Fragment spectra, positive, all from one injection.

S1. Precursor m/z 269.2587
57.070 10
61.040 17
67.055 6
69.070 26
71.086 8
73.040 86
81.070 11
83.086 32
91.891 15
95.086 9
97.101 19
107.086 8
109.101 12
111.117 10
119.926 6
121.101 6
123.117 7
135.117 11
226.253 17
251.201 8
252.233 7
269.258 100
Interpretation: Ion C16H33N2O+, likely [M+H]+ of C16H32N2O; structure open. RT 292 s.
Fragment ions: 57.070: C4H9+ | 67.055: C5H7+ | 69.070: C5H9+ | 71.086: C5H11+ | 73.040: C2H5N2O+ | 81.070: C6H9+ | 83.086: C6H11+ | 95.086: C7H11+ | 97.101: C7H13+ | 107.086: C8H11+ | 109.101: C8H13+ | 111.117: C8H15+ | 121.101: C9H13+ | 123.117: C9H15+ | 135.117: C10H15+ | 226.253: C15H32N+ | 252.233: C16H30NO+ | 269.258: C16H33N2O+ precursor

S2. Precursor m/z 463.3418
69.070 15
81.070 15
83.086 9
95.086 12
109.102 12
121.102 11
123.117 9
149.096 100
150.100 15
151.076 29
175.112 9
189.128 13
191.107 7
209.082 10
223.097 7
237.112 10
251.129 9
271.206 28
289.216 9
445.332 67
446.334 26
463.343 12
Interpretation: Best ion formula, uncertain: C28H47O5+. RT 296 s.
Fragment ions: 69.070: C5H9+ | 81.070: C6H9+ | 83.086: C6H11+ | 95.086: C7H11+ | 109.102: C8H13+ | 121.102: C9H13+ | 123.117: C9H15+ | 149.096: C10H13O+ | 151.076: C9H11O2+ | 175.112: C12H15O+ | 189.128: C13H17O+ | 191.107: C12H15O2+ | 209.082: C11H13O4+ | 223.097: C12H15O4+ | 237.112: C13H17O4+ | 251.129: C14H19O4+ | 271.206: C19H27O+ | 289.216: C19H29O2+ | 445.332: C28H45O4+ | 463.343: C28H47O5+ precursor

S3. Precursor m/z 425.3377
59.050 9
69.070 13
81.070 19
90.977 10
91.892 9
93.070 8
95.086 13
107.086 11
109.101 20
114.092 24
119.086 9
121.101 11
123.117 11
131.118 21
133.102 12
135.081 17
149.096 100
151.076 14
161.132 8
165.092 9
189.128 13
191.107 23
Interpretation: Best ion formula, uncertain: C24H45N2O4+. RT 297 s.
Fragment ions: 59.050: C3H7O+ | 69.070: C5H9+ | 81.070: C6H9+ | 93.070: C7H9+ | 95.086: C7H11+ | 107.086: C8H11+ | 109.101: C8H13+ | 114.092: C6H12NO+ | 119.086: C9H11+ | 121.101: C9H13+ | 123.117: C9H15+ | 131.118: C6H15N2O+ | 133.102: C10H13+ | 135.081: C9H11O+ | 149.096: C10H13O+ | 151.076: C9H11O2+ | 161.132: C12H17+ | 165.092: C10H13O2+ | 189.128: C13H17O+ | 191.107: C12H15O2+

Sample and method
Source: Homo sapiens
Mass spectrometer: Q Exactive
Study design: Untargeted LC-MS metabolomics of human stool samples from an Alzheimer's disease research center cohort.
Material: stool
Dataset: U19 Stanford ADRC Samples
Tags: metabolomics, stool samples
